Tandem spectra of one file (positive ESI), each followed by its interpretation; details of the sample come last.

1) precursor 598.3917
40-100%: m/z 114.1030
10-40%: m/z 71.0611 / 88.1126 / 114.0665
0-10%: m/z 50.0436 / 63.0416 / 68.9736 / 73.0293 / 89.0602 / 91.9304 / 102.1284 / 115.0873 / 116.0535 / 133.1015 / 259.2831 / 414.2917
The ion is C30H57NNaO9+. Another ion of the same compound would help confirm this. (p = 0.94). Elutes at 3.8 min.

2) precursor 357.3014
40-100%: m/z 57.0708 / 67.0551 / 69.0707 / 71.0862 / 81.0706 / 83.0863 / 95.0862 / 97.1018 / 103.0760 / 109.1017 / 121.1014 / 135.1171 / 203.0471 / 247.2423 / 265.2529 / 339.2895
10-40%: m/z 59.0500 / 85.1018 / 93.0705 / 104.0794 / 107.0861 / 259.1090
Main product ions: 265.2529 C18H33O+, 95.0862 C7H11+, 69.0707 C5H9+. [M+H]+ of C21H40O4. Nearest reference: MG 18:1; the fit is partial. (monoacylglycerol). Elutes at 3.0 min.

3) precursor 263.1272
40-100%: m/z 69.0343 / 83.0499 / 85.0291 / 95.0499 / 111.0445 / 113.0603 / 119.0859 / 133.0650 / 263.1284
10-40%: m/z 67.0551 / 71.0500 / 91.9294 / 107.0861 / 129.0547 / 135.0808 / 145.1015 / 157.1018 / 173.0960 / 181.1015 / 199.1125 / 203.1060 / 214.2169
Assigned ions: 133.0650 C9H9O+, 113.0603 C6H9O2+, 83.0499 C5H7O+. The ion is C15H19O4+. (p = 0.99). Elutes at 2.1 min.

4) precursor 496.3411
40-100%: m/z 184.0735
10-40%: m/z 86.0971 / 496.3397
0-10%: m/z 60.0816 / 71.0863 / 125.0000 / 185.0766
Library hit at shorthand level: LPC 16:0 | C24H51NO7P | [M]+. Compound class: lysophosphatidylcholine. Elutes at 3.6 min.

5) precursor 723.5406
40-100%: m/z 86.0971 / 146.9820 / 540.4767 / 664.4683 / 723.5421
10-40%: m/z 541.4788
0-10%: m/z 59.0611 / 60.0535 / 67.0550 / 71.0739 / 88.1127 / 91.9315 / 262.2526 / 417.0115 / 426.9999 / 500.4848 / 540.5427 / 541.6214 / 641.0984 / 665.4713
[M+Na]+ of SM 34:2;O2, C39H77N2O6P. (p = 0.96). Elutes at 10.5 min.

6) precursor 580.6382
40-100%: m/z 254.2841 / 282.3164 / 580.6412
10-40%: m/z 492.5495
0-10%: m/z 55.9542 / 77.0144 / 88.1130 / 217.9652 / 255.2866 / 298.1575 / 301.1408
Main product ions: 492.5495 C34H70N+, 282.3164 C19H40N+, 254.2841 C17H36N+, 88.1130 C5H14N+. The ion is C39H82NO+. Class: Organonitrogen compounds. (p = 0.99). Elutes at 17.8 min.

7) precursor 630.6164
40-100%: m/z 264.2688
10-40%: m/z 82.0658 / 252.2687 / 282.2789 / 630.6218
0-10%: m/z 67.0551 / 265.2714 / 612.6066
Assigned ions: 282.2789 C18H36NO+, 264.2688 C18H34N+, 252.2687 C17H34N+, 82.0658 C5H8N+. Cer 18:1;O2/24:1, C42H81NO3, [M+H-H2O]+; ceramide by its class-specific fragments. Double-bond positions are not determined. Elutes at 14.5 min.

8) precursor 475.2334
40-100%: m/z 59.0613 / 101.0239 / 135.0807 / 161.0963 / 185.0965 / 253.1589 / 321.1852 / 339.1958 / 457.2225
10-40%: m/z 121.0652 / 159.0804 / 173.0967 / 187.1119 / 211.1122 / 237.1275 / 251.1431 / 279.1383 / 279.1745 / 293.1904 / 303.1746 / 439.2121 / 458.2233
[M+H]+ of Methylprednisolone hemisuccinate (C26H34O8); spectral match. CC1CC2C(C(O)CC3(C)C2CCC3(O)C(=O)COC(=O)CCC(=O)O)C2(C)C=CC(=O)C=C12 Alternative with the same formula: CC1=C2CC(=O)C=CC2(C)C2C(O)CC3(C)C(CCC3(O)C(=O)COC(=O)CCC(=O)O)C2C1. Compound class: Steroids and steroid derivatives. Elutes at 1.8 min.

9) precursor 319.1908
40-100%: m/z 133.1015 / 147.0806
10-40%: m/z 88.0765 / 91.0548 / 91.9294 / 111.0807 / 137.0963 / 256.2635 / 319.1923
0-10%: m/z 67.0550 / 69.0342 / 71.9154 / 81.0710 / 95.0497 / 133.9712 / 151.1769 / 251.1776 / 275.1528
The ion is C19H27O4+. Another ion of the same compound would help confirm this. (p = 0.93). Elutes at 3.7 min.

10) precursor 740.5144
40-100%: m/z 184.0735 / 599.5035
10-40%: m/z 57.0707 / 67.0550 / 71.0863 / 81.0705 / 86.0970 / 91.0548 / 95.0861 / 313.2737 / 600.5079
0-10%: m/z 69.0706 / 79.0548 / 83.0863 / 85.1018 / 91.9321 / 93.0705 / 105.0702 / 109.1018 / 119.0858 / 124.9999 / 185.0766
Likely formula C41H74NO8P ([M+H]+, ion C41H75NO8P+). (p = 0.99). Elutes at 12.5 min.

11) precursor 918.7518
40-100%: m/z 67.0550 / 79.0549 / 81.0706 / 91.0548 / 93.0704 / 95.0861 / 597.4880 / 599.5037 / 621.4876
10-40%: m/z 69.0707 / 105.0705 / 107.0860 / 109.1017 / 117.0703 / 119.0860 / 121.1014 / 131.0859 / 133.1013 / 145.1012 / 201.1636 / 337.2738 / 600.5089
Peaks explained: 599.5037 C39H67O4+, 95.0861 C7H11+, 81.0706 C6H9+, 67.0550 C5H7+. triacylglycerol; TG 56:9; C59H96O6; [M+NH4]+. Elutes at 15.5 min.

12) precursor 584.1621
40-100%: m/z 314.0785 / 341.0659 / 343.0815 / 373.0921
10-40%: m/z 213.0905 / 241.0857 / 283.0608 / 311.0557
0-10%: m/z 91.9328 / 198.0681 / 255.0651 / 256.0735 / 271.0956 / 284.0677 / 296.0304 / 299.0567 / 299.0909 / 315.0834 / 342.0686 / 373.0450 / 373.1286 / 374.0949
Main product ions: 373.0921 C19H17O8+, 343.0815 C18H15O7+, 341.0659 C18H13O7+, 311.0557 C17H11O6+, 283.0608 C16H11O5+, 213.0905 C14H13O2+. Likely formula C25H26O15 ([M+NH4]+, ion C25H30NO15+). (p = 0.97). Elutes at 1.6 min.
Candidates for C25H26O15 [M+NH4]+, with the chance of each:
- COC(=O)c1cc(OC)c2c(c1-c1c(COC3OC(C(=O)O)C(O)C(O)C3O)cc(OC)c3c1OCO3)OCO2 (in silico), p=0.16
- other, p=0.84

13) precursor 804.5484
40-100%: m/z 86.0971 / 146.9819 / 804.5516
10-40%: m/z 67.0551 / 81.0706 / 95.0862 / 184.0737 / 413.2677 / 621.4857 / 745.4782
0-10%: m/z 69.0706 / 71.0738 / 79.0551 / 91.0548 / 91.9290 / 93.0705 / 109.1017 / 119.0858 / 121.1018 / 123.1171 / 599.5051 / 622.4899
C44H80NO8P, [M+Na]+: PC 36:4 or an isomer (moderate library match). Only the total of carbons and double bonds is known. Class: phosphatidylcholine. Elutes at 11.7 min.

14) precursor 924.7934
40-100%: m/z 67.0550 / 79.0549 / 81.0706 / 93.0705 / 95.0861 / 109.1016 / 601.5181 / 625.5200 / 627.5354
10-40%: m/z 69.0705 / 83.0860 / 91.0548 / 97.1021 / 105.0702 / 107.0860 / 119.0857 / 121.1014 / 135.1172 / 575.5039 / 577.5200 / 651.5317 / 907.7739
Main product ions: 627.5354 C41H71O4+, 625.5200 C41H69O4+, 95.0861 C7H11+, 93.0705 C7H9+, 81.0706 C6H9+, 67.0550 C5H7+. Ion formula probably C59H106NO6+. Elutes at 16.2 min.

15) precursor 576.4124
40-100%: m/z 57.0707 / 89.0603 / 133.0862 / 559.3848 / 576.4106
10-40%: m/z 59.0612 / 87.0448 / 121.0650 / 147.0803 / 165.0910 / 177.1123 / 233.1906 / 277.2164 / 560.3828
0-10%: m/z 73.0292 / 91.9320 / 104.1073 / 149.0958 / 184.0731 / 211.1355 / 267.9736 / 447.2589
Likely formula C30H54O9 ([M+NH4]+, ion C30H58NO9+). (p = 0.97). Elutes at 2.8 min.
Candidates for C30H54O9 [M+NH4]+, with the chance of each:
- Anapoe-X-114, CC(C)(C)CC(C)(C)c1ccc(OCCOCCOCCOCCOCCOCCOCCOCCO)cc1, p=0.52
- CCCCCCCCc1ccc(OCCOCCOCCOCCOCCOCCOCCOCCO)cc1, p=0.11
- other, p=0.37

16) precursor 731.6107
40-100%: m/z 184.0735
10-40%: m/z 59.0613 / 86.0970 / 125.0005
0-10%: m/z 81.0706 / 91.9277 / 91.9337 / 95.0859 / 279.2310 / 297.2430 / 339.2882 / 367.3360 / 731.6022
The ion is C41H84N2O6P+. (p = 1.00). Elutes at 13.8 min.

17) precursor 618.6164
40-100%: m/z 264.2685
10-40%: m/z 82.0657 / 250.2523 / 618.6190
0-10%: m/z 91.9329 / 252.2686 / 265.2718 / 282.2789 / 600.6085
Level 3: Cer 18:1;O2/23:0 | C41H81NO3 | [M+H-H2O]+. Elutes at 14.8 min.

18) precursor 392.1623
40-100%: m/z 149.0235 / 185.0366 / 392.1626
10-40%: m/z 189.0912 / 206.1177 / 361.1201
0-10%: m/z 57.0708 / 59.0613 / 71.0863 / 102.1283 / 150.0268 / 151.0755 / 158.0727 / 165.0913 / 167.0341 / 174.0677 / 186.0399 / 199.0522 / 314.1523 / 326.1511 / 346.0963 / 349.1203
Likely formula C21H26ClNO4 ([M+H]+, ion C21H27ClNO4+). Class: Isoquinolines and derivatives. (p = 0.97). Elutes at 1.7 min.
Candidates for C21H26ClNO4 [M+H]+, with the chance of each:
- COc1cc(Cl)c(CC2c3cc(OC)c(OC)cc3CCN2C)cc1OC, p=0.15
- COc1cc2c(cc1OC)C(Cc1ccc(OC)c(OC)c1Cl)N(C)CC2 (in silico), p=0.04
- other, p=0.81

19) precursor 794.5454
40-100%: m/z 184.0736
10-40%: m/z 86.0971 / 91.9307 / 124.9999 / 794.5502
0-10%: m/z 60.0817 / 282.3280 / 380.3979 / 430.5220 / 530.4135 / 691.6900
Unknown. Elutes at 10.7 min.

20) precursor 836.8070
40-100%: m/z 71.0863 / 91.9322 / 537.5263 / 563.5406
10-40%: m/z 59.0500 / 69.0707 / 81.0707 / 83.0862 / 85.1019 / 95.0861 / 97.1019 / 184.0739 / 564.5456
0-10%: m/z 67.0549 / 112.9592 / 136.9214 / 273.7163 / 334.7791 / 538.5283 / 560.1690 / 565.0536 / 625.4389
Likely formula C53H102O5 ([M+NH4]+, ion C53H106NO5+). (p = 1.00). Elutes at 17.2 min.

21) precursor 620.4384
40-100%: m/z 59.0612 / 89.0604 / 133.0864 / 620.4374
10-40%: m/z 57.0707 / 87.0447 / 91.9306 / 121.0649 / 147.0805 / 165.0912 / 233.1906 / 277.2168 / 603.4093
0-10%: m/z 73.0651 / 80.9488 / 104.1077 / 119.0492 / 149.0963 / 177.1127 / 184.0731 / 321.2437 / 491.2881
Peaks explained: 133.0864 C6H13O3+, 89.0604 C4H9O2+. Likely formula C32H58O10 ([M+NH4]+, ion C32H62NO10+). (p = 0.96). Elutes at 2.8 min.
Candidates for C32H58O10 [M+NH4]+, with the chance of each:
- Igepal CA, CC(C)(C)CC(C)(C)c1ccc(OCCOCCOCCOCCOCCOCCOCCOCCOCCO)cc1, p=0.48
- CCCCCCCCc1ccc(OCCOCCOCCOCCOCCOCCOCCOCCOCCO)cc1, p=0.10
- other, p=0.42

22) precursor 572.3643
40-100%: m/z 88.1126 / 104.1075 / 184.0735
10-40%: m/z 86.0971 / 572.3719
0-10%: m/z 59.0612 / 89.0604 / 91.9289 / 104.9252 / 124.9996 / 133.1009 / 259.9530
Fragments: 184.0735 C5H15NO4P+, 104.1075 C5H14NO+. The ion is C30H55NO7P+. Class: Glycerophospholipids. (p = 0.99). Elutes at 3.9 min.

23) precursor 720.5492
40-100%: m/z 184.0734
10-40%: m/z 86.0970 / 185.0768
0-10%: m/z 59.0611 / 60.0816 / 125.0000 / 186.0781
Peaks explained: 184.0734 C5H15NO4P+, 125.0000 C2H6O4P+, 86.0970 C5H12N+. The ion is C39H79NO8P+. Class: Glycerophospholipids. (p = 1.00). Elutes at 12.6 min.

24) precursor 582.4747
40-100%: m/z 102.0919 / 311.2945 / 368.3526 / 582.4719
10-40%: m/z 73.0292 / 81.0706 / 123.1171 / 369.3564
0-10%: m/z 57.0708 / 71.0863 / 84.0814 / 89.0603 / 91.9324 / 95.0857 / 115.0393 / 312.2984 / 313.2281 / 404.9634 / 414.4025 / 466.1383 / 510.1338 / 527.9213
The ion is C34H64NO6+. (p = 0.93). Elutes at 12.3 min.

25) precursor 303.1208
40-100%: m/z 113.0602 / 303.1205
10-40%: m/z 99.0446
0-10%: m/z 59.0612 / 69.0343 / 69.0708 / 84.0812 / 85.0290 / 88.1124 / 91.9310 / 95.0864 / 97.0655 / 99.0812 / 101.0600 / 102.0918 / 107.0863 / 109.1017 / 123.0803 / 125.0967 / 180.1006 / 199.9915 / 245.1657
The ion is C15H20NaO5+. Another ion of the same compound would help confirm this. (p = 0.97). Elutes at 1.9 min.

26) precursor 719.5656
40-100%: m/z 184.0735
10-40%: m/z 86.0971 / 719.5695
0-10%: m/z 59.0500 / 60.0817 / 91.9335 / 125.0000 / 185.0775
Main product ions: 184.0735 C5H15NO4P+, 86.0971 C5H12N+. Likely formula C39H79N2O7P ([M+H]+, ion C39H80N2O7P+). (p = 0.90). Elutes at 12.3 min.

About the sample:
Species: Homo sapiens
Instrument: Q-Exactive
Preparation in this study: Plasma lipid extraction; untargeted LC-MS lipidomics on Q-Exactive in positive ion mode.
Material: plasma
Method: positive mode LC-MS, Q-Exactive
Clinical group: early-stage lung cancer
Project: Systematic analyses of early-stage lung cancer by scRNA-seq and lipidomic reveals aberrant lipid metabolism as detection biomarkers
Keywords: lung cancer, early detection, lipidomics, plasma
